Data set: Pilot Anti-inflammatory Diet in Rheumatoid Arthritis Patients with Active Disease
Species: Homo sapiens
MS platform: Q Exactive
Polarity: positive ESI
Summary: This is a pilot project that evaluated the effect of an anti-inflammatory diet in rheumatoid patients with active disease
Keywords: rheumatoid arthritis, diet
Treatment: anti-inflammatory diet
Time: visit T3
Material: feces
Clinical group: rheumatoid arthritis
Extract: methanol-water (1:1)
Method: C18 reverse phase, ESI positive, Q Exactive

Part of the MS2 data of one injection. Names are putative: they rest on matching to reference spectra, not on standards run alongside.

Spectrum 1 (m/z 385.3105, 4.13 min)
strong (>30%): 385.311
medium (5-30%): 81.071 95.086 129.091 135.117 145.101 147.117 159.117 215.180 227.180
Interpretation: The ion is C26H41O2+. Class: Steroids and steroid derivatives. Estimated probability 1.00.
Fragment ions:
- 81.071 C6H9+
- 95.086 C7H11+
- 129.091 C7H13O2+
- 135.117 C10H15+
- 145.101 C11H13+
- 147.117 C11H15+
- 159.117 C12H15+
- 215.180 C16H23+
- 227.180 C17H23+
- 385.311 C26H41O2+ precursor

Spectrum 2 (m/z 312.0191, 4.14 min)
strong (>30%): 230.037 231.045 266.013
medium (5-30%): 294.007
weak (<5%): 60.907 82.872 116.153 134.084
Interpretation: 5-Hydroxy Diclofenac, O=C(O)Cc1cc(O)ccc1Nc1c(Cl)cccc1Cl or a close isomer (C14H11Cl2NO3, [M+H]+). Class: Benzene and substituted derivatives. Estimated probability 0.90.
Structure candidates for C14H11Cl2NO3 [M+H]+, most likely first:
- 0.30 4`-Hydroxy Diclofenac, O=C(O)Cc1ccccc1Nc1c(Cl)cc(O)cc1Cl
- 0.11 5-Hydroxy Diclofenac, O=C(O)Cc1cc(O)ccc1Nc1c(Cl)cccc1Cl
- 0.07 3'-hydroxydiclofenac, O=C(O)Cc1ccccc1Nc1c(Cl)ccc(O)c1Cl
- 0.52 something else
Fragment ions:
- 230.037 C13H9ClNO+
- 231.045 C13H10ClNO+•
- 266.013 C13H10Cl2NO+

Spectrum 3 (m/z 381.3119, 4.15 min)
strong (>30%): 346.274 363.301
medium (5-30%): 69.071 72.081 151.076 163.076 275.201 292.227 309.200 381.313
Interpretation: Ion C22H41N2O3+, likely [M+H]+ of C22H40N2O3; structure open. Estimated probability 0.92.
Fragment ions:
- 69.071 C5H9+
- 72.081 C4H10N+
- 151.076 C9H11O2+
- 163.076 C10H11O2+
- 292.227 C18H30NO2+
- 346.274 C22H36NO2+
- 363.301 C22H39N2O2+
- 381.313 C22H41N2O3+ precursor

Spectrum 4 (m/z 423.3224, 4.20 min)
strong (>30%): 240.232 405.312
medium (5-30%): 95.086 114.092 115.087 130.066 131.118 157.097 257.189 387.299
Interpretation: Tentative composition C24H43N2O4+. Estimated probability 0.54.
Fragment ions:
- 95.086 C7H11+
- 114.092 C6H12NO+
- 115.087 C5H11N2O+
- 130.066 C9H8N+
- 131.118 C6H15N2O+
- 157.097 C7H13N2O2+
- 240.232 C15H30NO+
- 405.312 C24H41N2O3+

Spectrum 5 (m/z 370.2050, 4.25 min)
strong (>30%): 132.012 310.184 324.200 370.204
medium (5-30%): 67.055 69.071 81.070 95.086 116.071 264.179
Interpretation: Ion C19H32NO4S+, likely [M+H]+ of C19H31NO4S; structure open. Class: Carboxylic acids and derivatives. Estimated probability 0.84.
Fragment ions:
- 67.055 C5H7+
- 69.071 C5H9+
- 81.070 C6H9+
- 95.086 C7H11+
- 116.071 C5H10NO2+
- 132.012 C4H6NO2S+
- 264.179 C16H26NS+
- 310.184 C17H28NO2S+
- 324.200 C18H30NO2S+
- 370.204 C19H32NO4S+ precursor

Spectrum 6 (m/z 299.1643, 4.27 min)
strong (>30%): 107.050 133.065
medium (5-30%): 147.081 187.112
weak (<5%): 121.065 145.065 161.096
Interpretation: The ion is C19H23O3+. Estimated probability 1.00.
Fragment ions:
- 107.050 C7H7O+
- 133.065 C9H9O+
- 147.081 C10H11O+
- 187.112 C13H15O+

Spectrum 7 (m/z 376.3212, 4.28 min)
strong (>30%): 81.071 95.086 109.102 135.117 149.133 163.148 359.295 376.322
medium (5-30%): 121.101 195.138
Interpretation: The ion is C24H42NO2+. Class: Steroids and steroid derivatives. Estimated probability 1.00.
Fragment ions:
- 81.071 C6H9+
- 95.086 C7H11+
- 109.102 C8H13+
- 121.101 C9H13+
- 135.117 C10H15+
- 149.133 C11H17+
- 163.148 C12H19+
- 195.138 C12H19O2+
- 359.295 C24H39O2+
- 376.322 C24H42NO2+ precursor

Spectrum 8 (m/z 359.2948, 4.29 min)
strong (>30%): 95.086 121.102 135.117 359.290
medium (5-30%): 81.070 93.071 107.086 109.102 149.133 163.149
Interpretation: The ion is C24H39O2+. Class: Steroids and steroid derivatives. Estimated probability 0.99. Co-elutes with 7, which gives this ion as a fragment: possibly formed in the source.
Fragment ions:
- 81.070 C6H9+
- 93.071 C7H9+
- 95.086 C7H11+
- 107.086 C8H11+
- 109.102 C8H13+
- 121.102 C9H13+
- 135.117 C10H15+
- 149.133 C11H17+
- 163.149 C12H19+

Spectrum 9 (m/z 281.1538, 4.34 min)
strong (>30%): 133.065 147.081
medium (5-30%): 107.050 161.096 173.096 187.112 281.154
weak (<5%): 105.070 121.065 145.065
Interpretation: The ion is C19H21O2+. Estimated probability 1.00.
Fragment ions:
- 107.050 C7H7O+
- 133.065 C9H9O+
- 147.081 C10H11O+
- 161.096 C11H13O+
- 173.096 C12H13O+
- 187.112 C13H15O+
- 281.154 C19H21O2+ precursor

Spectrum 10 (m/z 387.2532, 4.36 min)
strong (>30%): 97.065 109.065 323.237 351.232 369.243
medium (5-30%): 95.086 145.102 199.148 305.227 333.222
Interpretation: The ion is C24H35O4+. Class: Steroids and steroid derivatives. Estimated probability 1.00.
Fragment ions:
- 95.086 C7H11+
- 97.065 C6H9O+
- 109.065 C7H9O+
- 145.102 C11H13+
- 199.148 C15H19+
- 305.227 C23H29+
- 323.237 C23H31O+
- 333.222 C24H29O+
- 351.232 C24H31O2+
- 369.243 C24H33O3+

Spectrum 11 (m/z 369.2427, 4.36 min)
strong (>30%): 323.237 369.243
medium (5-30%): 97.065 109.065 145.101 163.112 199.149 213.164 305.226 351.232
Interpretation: The ion is C24H33O3+. Class: Steroids and steroid derivatives. Estimated probability 1.00. May be an in-source fragment of 10.
Fragment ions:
- 97.065 C6H9O+
- 109.065 C7H9O+
- 145.101 C11H13+
- 163.112 C11H15O+
- 199.149 C15H19+
- 213.164 C16H21+
- 305.226 C23H29+
- 323.237 C23H31O+
- 351.232 C24H31O2+
- 369.243 C24H33O3+ precursor

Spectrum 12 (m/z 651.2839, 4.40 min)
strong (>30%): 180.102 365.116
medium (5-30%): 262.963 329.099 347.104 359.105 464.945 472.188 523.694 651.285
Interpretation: Unknown.

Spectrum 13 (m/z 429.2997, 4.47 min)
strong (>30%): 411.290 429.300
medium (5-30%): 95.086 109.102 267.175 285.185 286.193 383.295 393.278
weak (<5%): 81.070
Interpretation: The ion is C27H41O4+. Estimated probability 1.00.
Fragment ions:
- 81.070 C6H9+
- 95.086 C7H11+
- 109.102 C8H13+
- 267.175 C19H23O+
- 285.185 C19H25O2+
- 286.193 C19H26O2+•
- 383.295 C26H39O2+
- 411.290 C27H39O3+
- 429.300 C27H41O4+ precursor

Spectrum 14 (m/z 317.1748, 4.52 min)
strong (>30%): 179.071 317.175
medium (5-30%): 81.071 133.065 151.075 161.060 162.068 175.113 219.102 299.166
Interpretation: The ion is C19H25O4+. Estimated probability 0.99.
Fragment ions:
- 81.071 C6H9+
- 133.065 C9H9O+
- 151.075 C9H11O2+
- 161.060 C10H9O2+
- 175.113 C12H15O+
- 179.071 C10H11O3+
- 219.102 C13H15O3+
- 299.166 C19H23O3+
- 317.175 C19H25O4+ precursor

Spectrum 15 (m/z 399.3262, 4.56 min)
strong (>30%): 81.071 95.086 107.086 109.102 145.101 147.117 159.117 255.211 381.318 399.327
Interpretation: The ion is C27H43O2+. Class: Steroids and steroid derivatives. Estimated probability 0.99.
Fragment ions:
- 81.071 C6H9+
- 95.086 C7H11+
- 107.086 C8H11+
- 109.102 C8H13+
- 145.101 C11H13+
- 147.117 C11H15+
- 159.117 C12H15+
- 255.211 C19H27+
- 381.318 C27H41O+
- 399.327 C27H43O2+ precursor

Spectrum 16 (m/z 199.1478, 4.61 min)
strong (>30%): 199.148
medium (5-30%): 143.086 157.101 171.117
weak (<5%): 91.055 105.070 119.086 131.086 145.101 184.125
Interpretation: The ion is C15H19+. Possibly formed in the source. Estimated probability 1.00.
Fragment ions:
- 91.055 C7H7+
- 105.070 C8H9+
- 119.086 C9H11+
- 131.086 C10H11+
- 143.086 C11H11+
- 145.101 C11H13+
- 157.101 C12H13+
- 171.117 C13H15+
- 184.125 C14H16+•
- 199.148 C15H19+ precursor

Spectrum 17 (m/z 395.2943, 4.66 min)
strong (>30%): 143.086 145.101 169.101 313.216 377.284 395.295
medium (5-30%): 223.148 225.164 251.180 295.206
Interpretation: The ion is C27H39O2+. Class: Steroids and steroid derivatives. Estimated probability 0.99.
Fragment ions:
- 143.086 C11H11+
- 145.101 C11H13+
- 169.101 C13H13+
- 223.148 C17H19+
- 225.164 C17H21+
- 251.180 C19H23+
- 295.206 C21H27O+
- 313.216 C21H29O2+
- 377.284 C27H37O+
- 395.295 C27H39O2+ precursor

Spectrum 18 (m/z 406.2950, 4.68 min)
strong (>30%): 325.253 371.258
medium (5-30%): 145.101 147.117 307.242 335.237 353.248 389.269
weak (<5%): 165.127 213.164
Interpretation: The ion is C24H40NO4+. Class: Steroids and steroid derivatives. Estimated probability 1.00.
Fragment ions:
- 145.101 C11H13+
- 147.117 C11H15+
- 165.127 C11H17O+
- 213.164 C16H21+
- 307.242 C23H31+
- 325.253 C23H33O+
- 335.237 C24H31O+
- 353.248 C24H33O2+
- 371.258 C24H35O3+
- 389.269 C24H37O4+

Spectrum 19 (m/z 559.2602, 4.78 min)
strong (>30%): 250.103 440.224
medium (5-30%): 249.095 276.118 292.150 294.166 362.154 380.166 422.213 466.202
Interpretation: Ion C33H36FN2O5+, likely [M+H]+ of C33H35FN2O5; structure open. Class: Pyrroles. Estimated probability 0.98.
Fragment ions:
- 250.103 C17H13FN+
- 276.118 C19H15FN+
- 292.150 C20H19FN+
- 294.166 C20H21FN+

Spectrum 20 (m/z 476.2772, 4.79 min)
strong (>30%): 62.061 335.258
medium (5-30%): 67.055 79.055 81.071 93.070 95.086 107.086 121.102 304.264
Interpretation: LPE 18:3, C23H42NO7P, [M+H]+; lysophosphatidylethanolamine by its class-specific fragments. The chain is known only by its carbons and double bonds.
Fragment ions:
- 62.061 C2H8NO+
- 67.055 C5H7+
- 79.055 C6H7+
- 81.071 C6H9+
- 93.070 C7H9+
- 95.086 C7H11+
- 107.086 C8H11+
- 121.102 C9H13+
- 304.264 C20H34NO+
- 335.258 C21H35O3+

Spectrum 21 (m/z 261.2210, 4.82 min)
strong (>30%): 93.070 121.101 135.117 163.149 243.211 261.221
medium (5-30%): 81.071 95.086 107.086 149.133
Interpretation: The ion is C18H29O+. Estimated probability 1.00.
Fragment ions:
- 81.071 C6H9+
- 93.070 C7H9+
- 95.086 C7H11+
- 107.086 C8H11+
- 121.101 C9H13+
- 135.117 C10H15+
- 149.133 C11H17+
- 163.149 C12H19+
- 243.211 C18H27+
- 261.221 C18H29O+ precursor

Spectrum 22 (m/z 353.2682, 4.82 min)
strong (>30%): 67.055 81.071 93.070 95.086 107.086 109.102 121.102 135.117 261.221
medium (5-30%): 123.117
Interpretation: Lipid MG 18:3 (C21H36O4, [M+H]+); chains and positions are not fixed. Estimated probability 0.93.
Fragment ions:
- 67.055 C5H7+
- 81.071 C6H9+
- 93.070 C7H9+
- 95.086 C7H11+
- 107.086 C8H11+
- 109.102 C8H13+
- 121.102 C9H13+
- 123.117 C9H15+
- 135.117 C10H15+
- 261.221 C18H29O+

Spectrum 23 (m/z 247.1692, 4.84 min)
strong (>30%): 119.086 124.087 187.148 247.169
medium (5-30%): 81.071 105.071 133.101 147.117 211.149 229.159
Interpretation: The ion is C16H23O2+. Possibly formed in the source. Estimated probability 1.00.
Fragment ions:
- 81.071 C6H9+
- 105.071 C8H9+
- 119.086 C9H11+
- 133.101 C10H13+
- 147.117 C11H15+
- 187.148 C14H19+
- 211.149 C16H19+
- 229.159 C16H21O+
- 247.169 C16H23O2+ precursor

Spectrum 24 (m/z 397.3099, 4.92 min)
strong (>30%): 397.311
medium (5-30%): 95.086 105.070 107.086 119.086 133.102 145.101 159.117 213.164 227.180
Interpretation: The ion is C27H41O2+. Class: Steroids and steroid derivatives. Estimated probability 1.00.
Structure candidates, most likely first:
- 0.22 3beta,7alpha-Dihydroxy-5-cholestenoate, CC(CCCC(C)C1CCC2C3C(O)C=C4CC(O)CCC4(C)C3CCC12C)C(=O)O as [M+H-2H2O]+
- 0.04 CC(CCCC(C)C1CCC2C3C=CC4=CC(O)CCC4(C)C3CCC12C)C(=O)O as [M+H-H2O]+
- 0.04 3beta,4beta-dihydroxycholest-5-en-26-oate, CC(CCCC(C)C1CCC2C3CC=C4C(O)C(O)CCC4(C)C3CCC12C)C(=O)O as [M+H-2H2O]+
- 0.70 something else
Fragment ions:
- 95.086 C7H11+
- 105.070 C8H9+
- 107.086 C8H11+
- 119.086 C9H11+
- 133.102 C10H13+
- 145.101 C11H13+
- 159.117 C12H15+
- 213.164 C16H21+
- 227.180 C17H23+
- 397.311 C27H41O2+ precursor

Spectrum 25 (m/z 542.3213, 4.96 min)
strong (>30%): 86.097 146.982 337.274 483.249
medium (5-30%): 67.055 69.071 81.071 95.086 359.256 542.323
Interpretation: Ion C26H50NNaO7P+, likely [M+Na]+ of C26H50NO7P; structure open. Class: Glycerophospholipids. Estimated probability 0.98.
Fragment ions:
- 67.055 C5H7+
- 69.071 C5H9+
- 81.071 C6H9+
- 86.097 C5H12N+
- 95.086 C7H11+
- 146.982 C2H5NaO4P+
- 337.274 C21H37O3+
- 359.256 C21H36NaO3+
- 483.249 C23H41NaO7P+
- 542.323 C26H50NNaO7P+ precursor

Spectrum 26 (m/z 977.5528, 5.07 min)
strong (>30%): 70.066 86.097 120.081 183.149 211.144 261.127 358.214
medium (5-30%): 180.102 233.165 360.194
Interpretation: Ion C51H77N8O9S+, likely [M+H]+ of C51H76N8O9S; structure open. Class: Carboxylic acids and derivatives. Estimated probability 0.91.
Structure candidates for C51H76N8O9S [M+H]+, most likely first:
- 0.19 Cyclolinopeptide E, CCC(C)C1NC(=O)C(Cc2ccccc2)NC(=O)C(C(C)CC)NC(=O)C2CCCN2C(=O)C(Cc2ccccc2)NC(=O)C(C(C)C)NC(=O)C(C(C)CC)NC(=O)C(CC[S+](C)[O-])NC1=O
- 0.19 CCC(C)C1N=C(O)C(Cc2ccccc2)N=C(O)C(CC(C)C)N=C(O)C2CCCN2C(=O)C(Cc2ccccc2)N=C(O)C(C(C)C)N=C(O)C(CC(C)C)N=C(O)C(CC[S+](C)[O-])N=C1O
- 0.62 something else
Fragment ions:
- 70.066 C4H8N+
- 86.097 C5H12N+
- 120.081 C8H10N+
- 183.149 C10H19N2O+
- 211.144 C11H19N2O2+
- 233.165 C14H21N2O+

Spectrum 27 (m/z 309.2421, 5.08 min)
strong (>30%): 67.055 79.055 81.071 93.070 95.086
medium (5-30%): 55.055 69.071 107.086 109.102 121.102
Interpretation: The ion is C19H33O3+. Estimated probability 1.00.
Fragment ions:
- 55.055 C4H7+
- 67.055 C5H7+
- 69.071 C5H9+
- 79.055 C6H7+
- 81.071 C6H9+
- 93.070 C7H9+
- 95.086 C7H11+
- 107.086 C8H11+
- 109.102 C8H13+
- 121.102 C9H13+

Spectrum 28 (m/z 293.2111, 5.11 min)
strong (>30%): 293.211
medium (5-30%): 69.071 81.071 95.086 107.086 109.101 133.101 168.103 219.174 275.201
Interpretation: The ion is C18H29O3+. Estimated probability 0.99.
Fragment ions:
- 69.071 C5H9+
- 81.071 C6H9+
- 95.086 C7H11+
- 107.086 C8H11+
- 109.101 C8H13+
- 133.101 C10H13+
- 219.174 C15H23O+
- 275.201 C18H27O2+
- 293.211 C18H29O3+ precursor

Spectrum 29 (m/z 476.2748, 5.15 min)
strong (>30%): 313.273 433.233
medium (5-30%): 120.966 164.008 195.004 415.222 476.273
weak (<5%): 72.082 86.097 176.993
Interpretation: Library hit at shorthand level: LPE 16:0 | C21H44NO7P | [M+Na]+. Branching and the place of the chain on the backbone are not determined. Class: lysophosphatidylethanolamine.
Fragment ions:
- 164.008 C2H8NNaO4P+
- 176.993 C3H7NaO5P+
- 195.004 C3H9NaO6P+
- 313.273 C19H37O3+
- 415.222 C19H37NaO6P+
- 433.233 C19H39NaO7P+
- 476.273 C21H44NNaO7P+ precursor

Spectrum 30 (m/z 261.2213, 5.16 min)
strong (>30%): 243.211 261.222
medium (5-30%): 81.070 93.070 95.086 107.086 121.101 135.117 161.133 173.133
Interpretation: The ion is C18H29O+. Class: Fatty Acyls. Estimated probability 1.00.
Fragment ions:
- 81.070 C6H9+
- 93.070 C7H9+
- 95.086 C7H11+
- 107.086 C8H11+
- 121.101 C9H13+
- 135.117 C10H15+
- 161.133 C12H17+
- 173.133 C13H17+
- 243.211 C18H27+
- 261.222 C18H29O+ precursor

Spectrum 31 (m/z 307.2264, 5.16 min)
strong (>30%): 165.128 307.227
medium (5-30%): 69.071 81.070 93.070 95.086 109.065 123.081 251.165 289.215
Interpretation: The ion is C19H31O3+. Estimated probability 1.00.
Fragment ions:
- 69.071 C5H9+
- 81.070 C6H9+
- 93.070 C7H9+
- 95.086 C7H11+
- 109.065 C7H9O+
- 123.081 C8H11O+
- 165.128 C11H17O+
- 251.165 C15H23O3+
- 307.227 C19H31O3+ precursor

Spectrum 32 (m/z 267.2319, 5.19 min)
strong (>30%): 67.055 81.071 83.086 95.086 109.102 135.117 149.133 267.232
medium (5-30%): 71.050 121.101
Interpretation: The ion is C17H31O2+. Estimated probability 0.99.
Fragment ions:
- 67.055 C5H7+
- 71.050 C4H7O+
- 81.071 C6H9+
- 83.086 C6H11+
- 95.086 C7H11+
- 109.102 C8H13+
- 121.101 C9H13+
- 135.117 C10H15+
- 149.133 C11H17+
- 267.232 C17H31O2+ precursor

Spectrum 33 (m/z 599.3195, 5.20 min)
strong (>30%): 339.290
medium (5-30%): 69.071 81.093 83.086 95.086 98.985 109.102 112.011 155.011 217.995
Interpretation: Lipid LPI 18:1 (C27H51O12P, [M+H]+); chains and positions are not fixed. Estimated probability 0.91.
Fragment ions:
- 69.071 C5H9+
- 83.086 C6H11+
- 95.086 C7H11+
- 98.985 H4O4P+
- 109.102 C8H13+
- 155.011 C3H8O5P+
- 339.290 C21H39O3+

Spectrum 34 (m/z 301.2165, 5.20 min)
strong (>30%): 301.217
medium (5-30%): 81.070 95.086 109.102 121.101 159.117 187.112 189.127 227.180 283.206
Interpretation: The ion is C20H29O2+. Estimated probability 1.00.
Fragment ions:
- 81.070 C6H9+
- 95.086 C7H11+
- 109.102 C8H13+
- 121.101 C9H13+
- 159.117 C12H15+
- 187.112 C13H15O+
- 189.127 C13H17O+
- 227.180 C17H23+
- 283.206 C20H27O+
- 301.217 C20H29O2+ precursor

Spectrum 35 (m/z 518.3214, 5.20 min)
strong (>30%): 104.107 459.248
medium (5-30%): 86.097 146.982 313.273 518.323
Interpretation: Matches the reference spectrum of LPC 16:0: C24H50NO7P, ion [M+Na]+. Branching and the place of the chain on the backbone are not determined. Belongs to lysophosphatidylcholine.
Fragment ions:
- 86.097 C5H12N+
- 104.107 C5H14NO+
- 146.982 C2H5NaO4P+
- 313.273 C19H37O3+
- 459.248 C21H41NaO7P+
- 518.323 C24H50NNaO7P+ precursor

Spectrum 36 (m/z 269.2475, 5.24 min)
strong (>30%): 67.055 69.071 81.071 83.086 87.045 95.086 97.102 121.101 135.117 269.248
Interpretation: The ion is C17H33O2+. Estimated probability 1.00.
Fragment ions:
- 67.055 C5H7+
- 69.071 C5H9+
- 81.071 C6H9+
- 83.086 C6H11+
- 87.045 C4H7O2+
- 95.086 C7H11+
- 97.102 C7H13+
- 121.101 C9H13+
- 135.117 C10H15+
- 269.248 C17H33O2+ precursor

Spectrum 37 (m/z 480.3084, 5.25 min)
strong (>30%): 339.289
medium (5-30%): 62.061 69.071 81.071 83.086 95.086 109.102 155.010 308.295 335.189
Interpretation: Lipid: LPE 18:1 (C23H46NO7P, [M+H]+).
Fragment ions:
- 62.061 C2H8NO+
- 69.071 C5H9+
- 81.071 C6H9+
- 83.086 C6H11+
- 95.086 C7H11+
- 109.102 C8H13+
- 155.010 C3H8O5P+
- 308.295 C20H38NO+
- 339.289 C21H39O3+

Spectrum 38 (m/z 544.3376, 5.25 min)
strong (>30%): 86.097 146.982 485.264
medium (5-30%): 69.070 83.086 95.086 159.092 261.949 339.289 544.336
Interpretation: Ion C26H52NNaO7P+, likely [M+Na]+ of C26H52NO7P; structure open. Class: Glycerophospholipids. Estimated probability 0.95.
Fragment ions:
- 69.070 C5H9+
- 83.086 C6H11+
- 86.097 C5H12N+
- 95.086 C7H11+
- 146.982 C2H5NaO4P+
- 485.264 C23H43NaO7P+
- 544.336 C26H52NNaO7P+ precursor
